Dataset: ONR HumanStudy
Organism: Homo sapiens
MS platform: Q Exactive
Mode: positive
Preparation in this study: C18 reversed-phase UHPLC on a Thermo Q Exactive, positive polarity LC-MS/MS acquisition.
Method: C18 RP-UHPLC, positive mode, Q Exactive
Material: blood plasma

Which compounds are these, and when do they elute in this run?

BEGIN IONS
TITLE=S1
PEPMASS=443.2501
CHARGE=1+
72.0809 59 C4H10N+
86.0971 9 C5H12N+
102.0922 19 C5H12NO+
116.0705 37 C5H10NO2+
118.1408 5
201.1235 100 C9H17N2O3+
202.1277 7
215.1404 8 C10H19N2O3+
229.1180 75 C10H17N2O4+
230.1236 9
312.7085 5
328.1876 8 C15H26N3O5+ loss of C5H9NO2
341.6998 4
391.4174 5
END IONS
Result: Likely formula C20H34N4O7 ([M+H]+, ion C20H35N4O7+). RT 129 s.
Candidates for C20H34N4O7 [M+H]+, with the chance of each: CC(C)CC(NC(=O)C(N)CC(=O)O)C(=O)NC(C(=O)N1CCCC1C(=O)O)C(C)C (in silico), p=6%; CCC(C)C(NC(=O)C(N)CC(=O)O)C(=O)NC(C(=O)N1CCCC1C(=O)O)C(C)C (in silico), p=4%; other, p=90%

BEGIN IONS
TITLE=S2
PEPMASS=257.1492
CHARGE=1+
55.0546 6 C4H7+
83.0604 7 C4H7N2+ loss of C8H14O4
83.0855 17 C6H11+ loss of C6H10N2O4
84.0444 19 C4H6NO+ loss of C8H15NO3
101.0709 11 C4H9N2O+ loss of C8H12O3
111.0804 19 C7H11O+ loss of C5H10N2O3
128.1069 13 C7H14NO+ loss of C5H7NO3
129.0658 25 C5H9N2O2+ loss of C7H12O2
130.0499 100 C5H8NO3+ loss of C7H13NO
131.0535 6
147.0764 35 C5H11N2O3+ loss of C7H10O
234.9512 4
240.1226 12 C12H18NO4+ loss of NH3
257.1489 23 C12H21N2O4+ precursor
END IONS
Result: Likely formula C12H20N2O4 ([M+H]+, ion C12H21N2O4+). Class: Carboxylic acids and derivatives. RT 130 s.
Candidates for C12H20N2O4 [M+H]+, with the chance of each: N(2)-[(2E)-3-methylhex-2-enoyl]-glutamine, CCCC(C)=CC(=O)NC(CCC(N)=O)C(=O)O, p=17%; 5-amino-2-(hept-2-enoylamino)-5-oxopentanoic acid, CCCCC=CC(=O)NC(CCC(N)=O)C(=O)O (in silico), p=6%; other, p=77%

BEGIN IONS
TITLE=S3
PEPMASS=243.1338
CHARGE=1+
69.0701 11 C5H9+ loss of C6H10N2O4
83.0604 7 C4H7N2+ loss of C7H12O4
84.0444 20 C4H6NO+ loss of C7H13NO3
86.0964 19 C5H12N+ loss of C6H7NO4
101.0708 6 C4H9N2O+ loss of C7H10O3
102.0913 4 C5H12NO+ loss of C6H7NO3
114.0913 14 C6H12NO+ loss of C5H7NO3
129.0658 17 C5H9N2O2+ loss of C6H10O2
130.0499 100 C5H8NO3+ loss of C6H11NO
131.0534 6
147.0763 17 C5H11N2O3+ loss of C6H8O
END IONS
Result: Likely formula C11H18N2O4 ([M+H]+, ion C11H19N2O4+). Class: Carboxylic acids and derivatives. RT 95 s.

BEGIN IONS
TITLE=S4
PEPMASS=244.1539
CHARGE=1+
60.0812 5 C3H10N+ loss of C9H12O4
81.0707 4 C6H9+ loss of C6H13NO4
83.0491 14 C5H7O+ loss of C7H15NO3
85.0284 100 C4H5O2+ loss of C8H17NO2
86.0326 5
102.0912 30 C5H12NO+ loss of C7H10O3
113.9636 6
123.1182 9
185.0808 29 C9H13O4+ loss of C3H9N
244.1538 25 C12H22NO4+ precursor
END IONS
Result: Fragments are those of a acylcarnitine. Mass fits CAR 5:1, C12H21NO4, as [M+H]+. The chain is known only by its carbons and double bonds. RT 59 s.

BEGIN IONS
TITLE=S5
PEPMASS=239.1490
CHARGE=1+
57.0706 5 C4H9+ loss of C6H14O6
71.0863 13 C5H11+ loss of C5H12O6
81.0706 4 C6H9+ loss of C4H14O6
87.0447 5 C4H7O2+ loss of C6H16O4
89.0597 100 C4H9O2+ loss of C6H14O4
90.0635 5
95.0863 11 C7H11+ loss of C3H12O6
132.0823 14
133.0859 45 C6H13O3+ loss of C4H10O3
172.0988 12
192.1019 26
193.1057 15 C8H17O5+ loss of C2H6O
194.9435 23
217.9595 18
239.1510 5 C10H23O6+ precursor
END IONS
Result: Likely formula C10H22O6 ([M+H]+, ion C10H23O6+). RT 49 s.
Candidates for C10H22O6 [M+H]+, with the chance of each: pentaethylene glycol, OCCOCCOCCOCCOCCO, p=47%; other, p=53%

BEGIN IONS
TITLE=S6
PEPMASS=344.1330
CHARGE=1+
85.0283 15 C4H5O2+
97.0283 14 C5H5O2+
107.0490 12 C7H7O+
112.0994 59
119.0490 12 C8H7O+
123.0440 27 C7H7O2+
127.0389 15 C6H7O3+
136.0757 57 C8H10NO+
147.0440 20 C9H7O2+ loss of C6H15NO6
148.0756 27 C9H10NO+ loss of C6H12O7
160.0755 10 C10H10NO+ loss of C5H12O7
165.0545 100 C9H9O3+ loss of C6H13NO5
172.0289 9
172.9526 11
176.0656 20
178.0861 27 C10H12NO2+ loss of C5H10O6
182.0811 85 C9H12NO3+ loss of C6H10O5
183.0847 10
194.0812 13 C10H12NO3+ loss of C5H10O5
217.0266 11
224.0915 30 C11H14NO4+ loss of C4H8O4
258.9882 10
280.1169 42 C14H18NO5+ loss of CH2O2 + H2O
302.0180 25
308.1114 62 C15H18NO6+ loss of 2 H2O
309.1147 13
326.1225 75 C15H20NO7+ loss of H2O
327.1260 15
END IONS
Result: Composition C15H22NO8+; not identified further. Class: Carboxylic acids and derivatives. RT 22 s.

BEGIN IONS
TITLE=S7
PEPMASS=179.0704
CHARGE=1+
56.9652 23
97.9912 12
108.0456 5
109.0648 13 C7H9O+ loss of C3H2O2
116.0018 10
123.0818 4
128.9522 5
137.0598 100 C8H9O2+ loss of C2H2O
138.0633 12
139.9839 5
146.9629 5
152.0724 4
155.9766 4
162.0911 7
174.9852 8
179.0676 9
END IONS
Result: Likely formula C10H10O3 ([M+H]+, ion C10H11O3+). RT 121 s.

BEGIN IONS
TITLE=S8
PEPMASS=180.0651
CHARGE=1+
84.9603 5
88.0393 7 C3H6NO2+ loss of C6H4O
105.0334 100 C7H5O+ loss of C2H5NO2
106.0368 10
108.0453 5 C6H6NO+ loss of C3H4O2
111.9684 9
120.0807 40
123.0438 5 C7H7O2+ loss of C2H3NO
129.9804 4
138.0913 19
139.9840 7
162.0913 5
174.9846 7
END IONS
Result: Likely formula C9H9NO3 ([M+H]+, ion C9H10NO3+). RT 73 s.
Candidates for C9H9NO3 [M+H]+, with the chance of each: Hippuric acid, O=C(O)CNC(=O)c1ccccc1, p=38%; O=C(O)CNC=C1C=CC=CC1=O, p=6%; other, p=56%

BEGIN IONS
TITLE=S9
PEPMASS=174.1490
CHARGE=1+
56.9654 4
57.0707 8 C4H9+ loss of C5H11NO2
58.0654 10 C3H8N+ loss of C6H12O2
69.0706 6 C5H9+ loss of C4H11NO2
70.0660 7 C4H8N+ loss of C5H12O2
86.0608 5 C4H8NO+ loss of C5H12O
86.0964 37 C5H12N+ loss of C4H8O2
97.0085 6
100.0764 5 C5H10NO+ loss of C4H10O
106.9919 12
111.1169 17 C8H15+ loss of CH5NO2
114.0918 11 C6H12NO+ loss of C3H8O
116.0720 5
122.0204 6
125.0025 33
126.9569 8
130.0665 5
133.9511 5
139.0411 7
144.9680 5
148.9786 8
150.0158 5
151.9402 11
156.1382 100 C9H18NO+ loss of H2O
157.1420 11
158.0048 5
END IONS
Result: Composition C9H20NO2+; not identified further. RT 120 s.
